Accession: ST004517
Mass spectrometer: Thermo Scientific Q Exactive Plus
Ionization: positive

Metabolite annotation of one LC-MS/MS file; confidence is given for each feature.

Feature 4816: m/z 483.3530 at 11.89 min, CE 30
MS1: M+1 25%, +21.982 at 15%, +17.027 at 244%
DOMINANT [> 50 %]: m/z 59.0497 [C3H7O+]
INTERMEDIATE [15–50 %]: m/z 117.0909 [C6H13O2+] / 175.1328 [C9H19O3+] / 206.0574
MINOR [≤ 15 %]: m/z 57.0341 [C3H5O+] / 89.0597 / 115.0753 [C6H11O2+] / 133.0859 / 162.1125 / 184.0444 / 233.1748 [C12H25O4+]
ID: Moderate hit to PPG (8), CC(O)COC(C)COC(C)COC(C)COC(C)COC(C)COC(C)COC(C)CO; C24H50O9 as [M+H]+. The formula is firmer than the structure. Belongs to Organic oxygen compounds > Organooxygen compounds.

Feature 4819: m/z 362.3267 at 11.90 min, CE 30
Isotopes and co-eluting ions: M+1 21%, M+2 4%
DOMINANT [> 50 %]: m/z 362.3263 [C20H44NO4+ precursor]
INTERMEDIATE [15–50 %]: m/z 132.1018 [C6H14NO2+]
MINOR [≤ 15 %]: m/z 57.0705 [C4H9+] / 70.0656 [C4H8N+] / 71.0860 [C5H11+] / 88.0757 [C4H10NO+] / 89.0598 / 102.0912 [C5H12NO+] / 114.0913 [C6H12NO+] / 176.1280 [C8H18NO3+ loss of C12H26O] / 194.1386 [C8H20NO4+ loss of C12H24] / 256.2633 [C16H34NO+ loss of C4H10O3] / 274.2743 [C16H36NO2+ loss of C4H8O2] / 318.3006 [C18H40NO3+ loss of C2H4O]
ID: Ion formula C20H44NO4+; adduct and structure open. Likely class: Organooxygen compounds. Estimated probability 1.00.

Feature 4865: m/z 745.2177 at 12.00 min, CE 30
DOMINANT [> 50 %]: m/z 89.0597 [C4H9O2+]
INTERMEDIATE [15–50 %]: m/z 73.0288 [C3H5O2+] / 87.0441 [C4H7O2+] / 110.0362 [C6H6O2+•] / 133.0858 / 149.0233 [C8H5O3+] / 177.1120 [C8H17O4+] / 193.0494 [C10H9O4+] / 206.0574 [C11H10O4+•]
MINOR [≤ 15 %]: m/z 73.0652 [C4H9O+] / 80.0547 / 88.0231 / 102.0675 / 184.0442
ID: Tentative composition C32H41O20+. Estimated probability 0.57.

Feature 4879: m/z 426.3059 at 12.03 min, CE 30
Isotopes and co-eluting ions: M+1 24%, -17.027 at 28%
DOMINANT [> 50 %]: m/z 101.0597 [C5H9O2+]
MINOR [≤ 15 %]: m/z 59.0498 [C3H7O+] / 117.0910 [C6H13O2+] / 159.1016 / 409.2787 [C20H41O8+ loss of NH3]
ID: C20H44NO8+; most likely C20H40O8 as [M+NH4]+. No structure assigned. Likely class: Carboxylic acids and derivatives. Estimated probability 0.92.
Possible structures for C20H40O8 [M+NH4]+ (probability): CC(=O)OCC(C)OCC(C)OCC(C)OCC(C)OCC(C)OCC(C)O (in silico) 11%; CC(=O)OC(C)COC(C)COC(C)COC(C)COC(C)COC(C)CO (in silico) 3%; not listed 86%

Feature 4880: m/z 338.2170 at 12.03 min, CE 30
DOMINANT [> 50 %]: m/z 101.0597 [C5H9O2+]
MINOR [≤ 15 %]: m/z 87.0442
ID: Tentative composition C15H32NO7+. Estimated probability 0.63.
Possible structures for C15H28O7 [M+NH4]+ (probability): 2-[2-[2-(2-acetyloxypropoxy)propoxy]propoxy]ethyl acetate, CC(=O)OCCOCC(C)OCC(C)OCC(C)OC(C)=O 15%; not listed 85%

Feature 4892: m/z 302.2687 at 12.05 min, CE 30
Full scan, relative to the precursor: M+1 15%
DOMINANT [> 50 %]: m/z 88.0757 [C4H10NO+] / 242.2478 [C15H32NO+ loss of C2H4O2] / 302.2690 [C17H36NO3+ precursor]
MINOR [≤ 15 %]: m/z 74.0605 [C3H8NO+] / 180.1015 / 184.0441 / 206.0575 / 243.2510
ID: C17H36NO3+; most likely C17H35NO3 as [M+H]+. No structure assigned. Estimated probability 0.86.
Possible structures for C17H35NO3 [M+H]+ (probability): 3-[dodecyl(2-hydroxyethyl)amino]propanoic acid, CCCCCCCCCCCCN(CCO)CCC(=O)O 42%; not listed 58%

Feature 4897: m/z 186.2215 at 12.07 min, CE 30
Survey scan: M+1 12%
DOMINANT [> 50 %]: m/z 57.0705 [C4H9+ loss of C8H19N] / 71.0860 [C5H11+ loss of C7H17N] / 186.2215 [C12H28N+ precursor]
INTERMEDIATE [15–50 %]: m/z 85.1014 [C6H13+ loss of C6H15N]
MINOR [≤ 15 %]: m/z 88.0217
ID: Ion formula C12H28N+; adduct and structure open. Estimated probability 1.00.

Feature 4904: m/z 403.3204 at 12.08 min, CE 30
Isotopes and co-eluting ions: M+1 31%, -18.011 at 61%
DOMINANT [> 50 %]: m/z 385.3099 [C26H41O2+ loss of H2O]
INTERMEDIATE [15–50 %]: m/z 95.0854 [C7H11+] / 129.0909 [C7H13O2+] / 145.1012 [C11H13+] / 253.1949 / 367.2993 [C26H39O+ loss of 2 H2O] / 403.3207 [C26H43O3+ precursor]
MINOR [≤ 15 %]: m/z 107.0854 [C8H11+] / 147.1167 [C11H15+] / 159.1168 [C12H15+] / 213.1638 [C16H21+ loss of C10H22O3] / 227.1793 [C17H23+ loss of C9H20O3] / 349.2887 [C26H37+ loss of 3 H2O] / 386.3130
ID: Ion formula C26H43O3+; adduct and structure open. Likely class: Steroids and steroid derivatives. Estimated probability 1.00.

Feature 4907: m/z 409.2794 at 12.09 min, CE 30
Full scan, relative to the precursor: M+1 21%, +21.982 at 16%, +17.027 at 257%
DOMINANT [> 50 %]: m/z 101.0597 [C5H9O2+]
MINOR [≤ 15 %]: m/z 59.0498 [C3H7O+] / 115.0752
ID: C20H41O8+; most likely C20H40O8 as [M+H]+. No structure assigned. Estimated probability 0.79.

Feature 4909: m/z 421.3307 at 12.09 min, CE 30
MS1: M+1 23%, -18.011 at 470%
DOMINANT [> 50 %]: m/z 385.3102 [C26H41O2+ loss of 2 H2O]
INTERMEDIATE [15–50 %]: m/z 95.0855 [C7H11+] / 129.0910 [C7H13O2+] / 349.2894 [C26H37+ loss of H8O4] / 367.3000 [C26H39O+ loss of 3 H2O] / 386.3135 / 403.3210 [C26H43O3+ loss of H2O]
MINOR [≤ 15 %]: m/z 67.9263 / 105.0698 [C8H9+] / 107.0855 [C8H11+] / 147.1170 [C11H15+] / 159.1166 [C12H15+] / 213.1635 [C16H21+] / 227.1796 [C17H23+ loss of C9H22O4]
ID: Ion formula C26H45O4+; adduct and structure open. Estimated probability 1.00.

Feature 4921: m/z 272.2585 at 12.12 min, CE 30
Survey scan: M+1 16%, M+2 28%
DOMINANT [> 50 %]: m/z 254.2477 [C16H32NO+ loss of H2O] / 272.2584 [C16H34NO2+ precursor]
INTERMEDIATE [15–50 %]: m/z 100.0756 [C5H10NO+ loss of C11H24O]
MINOR [≤ 15 %]: m/z 57.0705 / 86.0602 [C4H8NO+ loss of C12H26O] / 255.2511
ID: C16H34NO2+; most likely C16H33NO2 as [M+H]+. No structure assigned. Estimated probability 0.81.
Possible structures for C16H33NO2 [M+H]+ (probability): CCCCCCCCCCCCN1CCOC(O)C1 (in silico) 11%; not listed 89%

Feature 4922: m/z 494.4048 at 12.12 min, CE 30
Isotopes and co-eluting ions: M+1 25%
DOMINANT [> 50 %]: m/z 494.4051 [C26H56NO7+ precursor]
INTERMEDIATE [15–50 %]: m/z 344.3161 [C20H42NO3+ loss of C6H14O4] / 388.3421 [C22H46NO4+ loss of C4H10O3]
MINOR [≤ 15 %]: m/z 54.9341 / 59.0498 [C3H7O+] / 70.0656 [C4H8N+] / 84.0809 [C5H10N+] / 86.0966 [C5H12N+] / 89.0599 / 101.0599 [C5H9O2+] / 114.0912 [C6H12NO+] / 133.0862 / 300.2898 [C18H38NO2+ loss of C8H18O5] / 345.3187
ID: C26H56NO7+; most likely C26H55NO7 as [M+H]+. No structure assigned. Estimated probability 0.92.
Possible structures for C26H55NO7 [M+H]+ (probability): CCCCCCCCCCCCN(CCOCCOCCO)CCOCCOCCOCCO (in silico) 22%; not listed 78%

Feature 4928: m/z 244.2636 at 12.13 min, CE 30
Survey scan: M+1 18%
DOMINANT [> 50 %]: m/z 244.2636 [C15H34NO+ precursor]
MINOR [≤ 15 %]: m/z 57.0705 [C4H9+ loss of C11H25NO] / 58.0658 [C3H8N+ loss of C12H26O] / 71.0860 [C5H11+ loss of C10H23NO] / 72.0812 [C4H10N+ loss of C11H24O] / 76.0761 [C3H10NO+ loss of C12H24] / 85.1013 [C6H13+ loss of C9H21NO] / 226.2532 [C15H32N+ loss of H2O]
ID: C15H34NO+; most likely C15H33NO as [M+H]+. No structure assigned. Likely class: Organonitrogen compounds. Estimated probability 0.94.
Possible structures for C15H33NO [M+H]+ (probability): 2-[dodecyl(methyl)amino]ethanol, CCCCCCCCCCCCN(C)CCO 17%; not listed 83%

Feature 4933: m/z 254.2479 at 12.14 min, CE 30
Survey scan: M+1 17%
DOMINANT [> 50 %]: m/z 254.2476 [C16H32NO+ precursor]
INTERMEDIATE [15–50 %]: m/z 100.0756 [C5H10NO+ loss of C11H22]
MINOR [≤ 15 %]: m/z 57.0705 [C4H9+ loss of C12H23NO] / 58.0658 [C3H8N+ loss of C13H24O] / 70.0656 [C4H8N+ loss of C12H24O] / 71.0860 [C5H11+ loss of C11H21NO] / 72.0812 / 85.1012 / 86.0602 [C4H8NO+ loss of C12H24] / 109.1013 / 195.1376
ID: Ion formula C16H32NO+; adduct and structure open. Estimated probability 0.99. Co-elutes with 4921, which gives this ion as a fragment: possibly formed in the source.

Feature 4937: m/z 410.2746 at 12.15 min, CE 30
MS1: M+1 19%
DOMINANT [> 50 %]: m/z 87.0442 [C4H7O2+] / 115.0753 [C6H11O2+]
INTERMEDIATE [15–50 %]: m/z 59.0497 [C3H7O+] / 97.0648 [C6H9O+] / 410.2754 [C19H40NO8+ precursor]
MINOR [≤ 15 %]: m/z 57.0342 [C3H5O+] / 69.0704 [C5H9+] / 101.0598 [C5H9O2+] / 102.0630 / 116.0788 / 173.1170 [C9H17O3+] / 191.1278 [C9H19O4+] / 203.1279 [C10H19O4+]
ID: C19H40NO8+; most likely C19H36O8 as [M+NH4]+. No structure assigned. Estimated probability 0.70.

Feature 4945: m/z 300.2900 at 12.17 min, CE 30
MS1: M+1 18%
DOMINANT [> 50 %]: m/z 300.2899 [C18H38NO2+ precursor]
INTERMEDIATE [15–50 %]: m/z 132.1018 [C6H14NO2+ loss of C12H24]
MINOR [≤ 15 %]: m/z 57.0705 [C4H9+] / 70.0657 [C4H8N+] / 71.0860 [C5H11+] / 84.0810 [C5H10N+] / 85.1016 [C6H13+] / 88.0756 [C4H10NO+] / 89.0601 / 112.0759 [C6H10NO+ loss of C12H28O] / 114.0913 [C6H12NO+ loss of C12H26O] / 130.0865 [C6H12NO2+ loss of C12H26] / 253.8802 / 256.2627 [C16H34NO+ loss of C2H4O]
ID: Ion formula C18H38NO2+; adduct and structure open. Estimated probability 1.00.

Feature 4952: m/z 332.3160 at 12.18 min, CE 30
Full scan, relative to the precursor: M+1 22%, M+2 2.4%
DOMINANT [> 50 %]: m/z 332.3157 [C19H42NO3+ precursor]
MINOR [≤ 15 %]: m/z 57.0705 [C4H9+] / 70.0656 [C4H8N+] / 71.0860 [C5H11+] / 85.1014 [C6H13+] / 88.0757 [C4H10NO+] / 106.0863 [C4H12NO2+] / 114.0914 [C6H12NO+] / 132.1017 [C6H14NO2+] / 150.1124 [C6H16NO3+ loss of C13H26] / 226.2523 [C15H32N+ loss of C4H10O3] / 256.2633 [C16H34NO+ loss of C3H8O2] / 270.2787 [C17H36NO+ loss of C2H6O2] / 288.2897 [C17H38NO2+ loss of C2H4O]
ID: Ion formula C19H42NO3+; adduct and structure open. Likely class: Organonitrogen compounds. Estimated probability 0.99.

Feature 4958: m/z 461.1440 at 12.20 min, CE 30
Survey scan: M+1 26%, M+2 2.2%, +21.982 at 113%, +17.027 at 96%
DOMINANT [> 50 %]: m/z 207.0651 [C11H11O4+] / 237.0756 [C12H13O5+]
INTERMEDIATE [15–50 %]: m/z 149.0233 [C8H5O3+] / 163.0389 [C9H7O3+] / 193.0494 [C10H9O4+] / 417.1178 [C21H21O9+ loss of C2H4O] / 443.1334 [C23H23O9+ loss of H2O]
MINOR [≤ 15 %]: m/z 208.0683 / 238.0791 / 385.0921 / 429.1173 [C22H21O9+ loss of CH4O] / 444.1357
ID: C23H25O10+; most likely C23H24O10 as [M+H]+. No structure assigned. Likely class: Carboxylic acids and derivatives. Estimated probability 0.99.
Possible structures for C23H24O10 [M+H]+ (probability): COC(=O)c1ccc(C(=O)OCCOCCOC(=O)c2ccc(C(=O)OCCO)cc2)cc1 (in silico) 12%; COCCOC(=O)c1ccc(C(=O)OCCOC(=O)c2ccc(C(=O)OCCO)cc2)cc1 4%; not listed 84%

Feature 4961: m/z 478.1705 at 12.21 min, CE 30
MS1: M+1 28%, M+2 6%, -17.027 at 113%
DOMINANT [> 50 %]: m/z 207.0651 [C11H11O4+] / 237.0756 [C12H13O5+]
INTERMEDIATE [15–50 %]: m/z 101.0597 [C5H9O2+] / 149.0234 [C8H5O3+] / 163.0388 [C9H7O3+] / 193.0494 [C10H9O4+] / 443.1335 [C23H23O9+ loss of H2O + NH3]
MINOR [≤ 15 %]: m/z 59.0498 [C3H7O+] / 89.0597 [C4H9O2+] / 206.0574 / 238.0788 / 417.1176 [C21H21O9+ loss of C2H7NO] / 429.1190 [C22H21O9+ loss of CH7NO] / 444.1359
ID: C23H28NO10+; most likely C23H24O10 as [M+NH4]+. No structure assigned. Estimated probability 0.97.

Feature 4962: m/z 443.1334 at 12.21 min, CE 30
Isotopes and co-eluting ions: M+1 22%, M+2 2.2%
DOMINANT [> 50 %]: m/z 149.0233 [C8H5O3+] / 443.1333 [C23H23O9+ precursor]
INTERMEDIATE [15–50 %]: m/z 193.0494 [C10H9O4+] / 417.1177 [C21H21O9+ loss of C2H2]
MINOR [≤ 15 %]: m/z 59.0497 / 68.0847 / 89.0595 / 101.0596 [C5H9O2+] / 150.0264 / 163.0388 [C9H7O3+] / 207.0650 [C11H11O4+] / 387.1095 / 418.1211
ID: Ion formula C23H23O9+; adduct and structure open. Another ion of the same compound would help confirm this. Estimated probability 0.97.

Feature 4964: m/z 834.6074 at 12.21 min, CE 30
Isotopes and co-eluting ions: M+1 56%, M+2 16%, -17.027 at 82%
DOMINANT [> 50 %]: m/z 355.2628 [C24H35O2+] / 373.2733 [C24H37O3+]
INTERMEDIATE [15–50 %]: m/z 356.2662 / 426.3206 [C24H44NO5+]
MINOR [≤ 15 %]: m/z 159.1167 [C12H15+] / 199.1479 / 213.1636 [C16H21+] / 245.1535 [C16H21O2+] / 319.2418 / 337.2522 [C24H33O+] / 374.2766 / 391.2837 [C24H39O4+] / 427.3242 / 817.5814 [C48H81O10+ loss of NH3]
ID: Ion formula C48H84NO10+; adduct and structure open. Estimated probability 0.95.

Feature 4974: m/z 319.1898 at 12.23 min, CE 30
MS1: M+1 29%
DOMINANT [> 50 %]: m/z 165.0910 [C10H13O2+ loss of C9H14O2] / 209.1324 [C16H17+ loss of C3H10O4]
INTERMEDIATE [15–50 %]: m/z 203.1065 [C13H15O2+ loss of C6H12O2] / 283.1690 [C19H23O2+ loss of 2 H2O] / 301.1798 [C19H25O3+ loss of H2O] / 319.1912 [C19H27O4+ precursor]
MINOR [≤ 15 %]: m/z 95.0854 [C7H11+] / 149.0962 [C10H13O+ loss of C9H14O3] / 177.0909 [C11H13O2+ loss of C8H14O2] / 189.0911 [C12H13O2+ loss of C7H14O2] / 223.1478 [C17H19+ loss of C2H8O4] / 237.1638 [C18H21+ loss of CH6O4] / 257.2667 / 263.1795
ID: Ion formula C19H27O4+; adduct and structure open. Estimated probability 1.00.

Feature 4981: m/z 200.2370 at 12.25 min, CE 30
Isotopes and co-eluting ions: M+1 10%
DOMINANT [> 50 %]: m/z 200.2371 [C13H30N+ precursor]
MINOR [≤ 15 %]: m/z 57.0705 [C4H9+ loss of C9H21N] / 71.0860 [C5H11+ loss of C8H19N] / 85.1013 [C6H13+ loss of C7H17N] / 115.9792 / 128.9508 / 131.9742 / 146.9614 / 148.9772 / 149.9853 / 159.9688 / 173.0008 / 176.9589 / 177.9796
ID: Ion formula C13H30N+; adduct and structure open. Estimated probability 1.00.

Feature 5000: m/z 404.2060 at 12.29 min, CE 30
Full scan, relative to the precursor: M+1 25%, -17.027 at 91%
DOMINANT [> 50 %]: m/z 105.0698 [C8H9+]
INTERMEDIATE [15–50 %]: m/z 121.0647 [C8H9O+]
MINOR [≤ 15 %]: m/z 69.0340 [C4H5O+] / 83.0494 / 85.0286 / 93.0699 [C7H9+] / 106.0732 / 111.0440 / 129.0545 [C6H9O3+] / 147.0652 [C6H11O4+] / 267.1225 [C14H19O5+ loss of C8H11NO] / 387.1801 [C22H27O6+ loss of NH3]
ID: C22H30NO6+; most likely C22H26O6 as [M+NH4]+. No structure assigned. Estimated probability 0.97.
Possible structures for C22H26O6 [M+NH4]+ (probability): Cc1ccc(C2OC3COC(c4ccc(C)cc4)OC3C(C(O)CO)O2)cc1 47%; Cc1ccc(C2OCC(C(O)C(O)C3COC(c4ccc(C)cc4)O3)O2)cc1 9%; Cc1ccccc1C1OC2COC(c3ccccc3C)OC2C(C(O)CO)O1 4%; Cc1ccc(C2OCC(C3OC(c4ccc(C)cc4)OC3C(O)CO)O2)cc1 3%; not listed 37%

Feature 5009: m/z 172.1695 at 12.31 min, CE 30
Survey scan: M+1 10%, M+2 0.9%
DOMINANT [> 50 %]: m/z 172.1695 [C10H22NO+ precursor]
MINOR [≤ 15 %]: m/z 57.0705 [C4H9+ loss of C6H13NO] / 72.0449 [C3H6NO+ loss of C7H16] / 89.0710 / 90.9032 / 102.0912 [C5H12NO+ loss of C5H10] / 116.1069 [C6H14NO+ loss of C4H8] / 130.1226 [C7H16NO+ loss of C3H6] / 131.9296 / 148.9771 / 149.9405
ID: C10H22NO+; most likely C10H21NO as [M+H]+. No structure assigned. Estimated probability 0.99.
Possible structures for C10H21NO [M+H]+ (probability): N,N-Dimethyloctanamide, CCCCCCCC(=O)N(C)C 18%; not listed 82%

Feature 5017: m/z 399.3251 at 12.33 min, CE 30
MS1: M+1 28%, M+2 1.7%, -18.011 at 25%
DOMINANT [> 50 %]: m/z 381.3149 [C27H41O+ loss of H2O] / 399.3254 [C27H43O2+ precursor]
INTERMEDIATE [15–50 %]: m/z 109.1011 [C8H13+] / 127.1116 [C8H15O+] / 145.1011 [C11H13+] / 159.1168 [C12H15+] / 207.0651 / 363.3045 [C27H39+ loss of 2 H2O]
MINOR [≤ 15 %]: m/z 81.0701 [C6H9+] / 95.0854 [C7H11+] / 107.0854 [C8H11+] / 213.1638 [C16H21+ loss of C11H22O2] / 227.1793 [C17H23+ loss of C10H20O2] / 253.1950 [C19H25+ loss of C8H18O2]
ID: Ion formula C27H43O2+; adduct and structure open. Likely class: Steroids and steroid derivatives. Estimated probability 1.00.

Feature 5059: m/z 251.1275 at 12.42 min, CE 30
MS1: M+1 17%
DOMINANT [> 50 %]: m/z 209.1171 [C12H17O3+ loss of C2H2O]
MINOR [≤ 15 %]: m/z 139.0388 [C7H7O3+ loss of C7H12O] / 153.0545 [C8H9O3+ loss of C6H10O] / 210.1206
ID: Ion formula C14H19O4+; adduct and structure open. Estimated probability 1.00.
Possible structures (probability): CCCCCc1oc(CCC(=O)O)c(C(=O)O)c1C as [M+H-H2O]+ 12%; (7-methoxy-2,2-dimethyl-3,4-dihydrochromen-6-yl) acetate, COc1cc2c(cc1OC(C)=O)CCC(C)(C)O2 as [M+H]+ 10%; not listed 78%

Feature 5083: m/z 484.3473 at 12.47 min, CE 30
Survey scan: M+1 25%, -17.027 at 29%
DOMINANT [> 50 %]: m/z 101.0596 [C5H9O2+]
MINOR [≤ 15 %]: m/z 59.0497 [C3H7O+] / 159.1017 / 217.1433 / 467.3211 [C23H47O9+ loss of NH3]
ID: C23H50NO9+; most likely C23H46O9 as [M+NH4]+. No structure assigned. Estimated probability 0.97.
Possible structures for C23H46O9 [M+NH4]+ (probability): CC(=O)OC(C)COC(C)COC(C)COC(C)COC(C)COC(C)COC(C)CO (in silico) 10%; CC(=O)OCC(C)OCC(C)OCC(C)OCC(C)OCC(C)OCC(C)OCC(C)O (in silico) 9%; not listed 81%

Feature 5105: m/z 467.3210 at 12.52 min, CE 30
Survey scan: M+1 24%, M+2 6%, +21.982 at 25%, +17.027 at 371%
DOMINANT [> 50 %]: m/z 101.0597 [C5H9O2+]
MINOR [≤ 15 %]: m/z 59.0498 [C3H7O+] / 87.0442 / 115.0753 [C6H11O2+] / 117.0909 [C6H13O2+]
ID: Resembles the [M+H]+ spectrum of PPG (7) (CC(O)COC(C)COC(C)COC(C)COC(C)COC(C)COC(C)CO, m/z 425.3109); the precursor differs by +C2H2O. That gives C23H46O9 ([M+H]+). The scaffold is a hypothesis.

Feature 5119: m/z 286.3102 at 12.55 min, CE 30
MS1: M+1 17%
DOMINANT [> 50 %]: m/z 286.3102 [C18H40NO+ precursor]
INTERMEDIATE [15–50 %]: m/z 230.2478 [C14H32NO+ loss of C4H8]
MINOR [≤ 15 %]: m/z 57.0705 [C4H9+] / 62.0606 [C2H8NO+] / 71.0860 [C5H11+] / 212.2372 [C14H30N+ loss of C4H10O] / 231.2509 / 268.2628
ID: Ion formula C18H40NO+; adduct and structure open. Estimated probability 1.00.

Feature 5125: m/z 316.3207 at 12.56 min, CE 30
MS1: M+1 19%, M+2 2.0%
DOMINANT [> 50 %]: m/z 316.3210 [C19H42NO2+ precursor]
INTERMEDIATE [15–50 %]: m/z 106.0862
MINOR [≤ 15 %]: m/z 57.0705 [C4H9+] / 70.0656 / 71.0860 [C5H11+] / 85.1014 [C6H13+] / 88.0758
ID: Ion formula C19H42NO2+; adduct and structure open. Estimated probability 1.00.

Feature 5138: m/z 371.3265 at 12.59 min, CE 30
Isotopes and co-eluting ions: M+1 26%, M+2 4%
DOMINANT [> 50 %]: m/z 268.2633 [C17H34NO+ loss of C4H9NO2]
MINOR [≤ 15 %]: m/z 71.0860 / 269.2666 / 371.3262 [C21H43N2O3+ precursor]
ID: Ion formula C21H43N2O3+; adduct and structure open. Estimated probability 1.00.

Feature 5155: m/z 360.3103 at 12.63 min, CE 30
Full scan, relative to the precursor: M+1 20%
DOMINANT [> 50 %]: m/z 256.2633 [C16H34NO+ loss of C4H8O3] / 360.3106 [C20H42NO4+ precursor]
INTERMEDIATE [15–50 %]: m/z 88.0757 [C4H10NO+] / 274.2739 [C16H36NO2+ loss of C4H6O2] / 318.2639 [C17H36NO4+ loss of C3H6]
MINOR [≤ 15 %]: m/z 57.0705 [C4H9+] / 70.0656 [C4H8N+] / 89.0233 [C3H5O3+] / 102.0913 [C5H12NO+] / 106.0862 [C4H12NO2+] / 230.2481 / 257.2668 / 319.2671
ID: Tentative composition C20H42NO4+. Another ion of the same compound would help confirm this. Estimated probability 0.71.
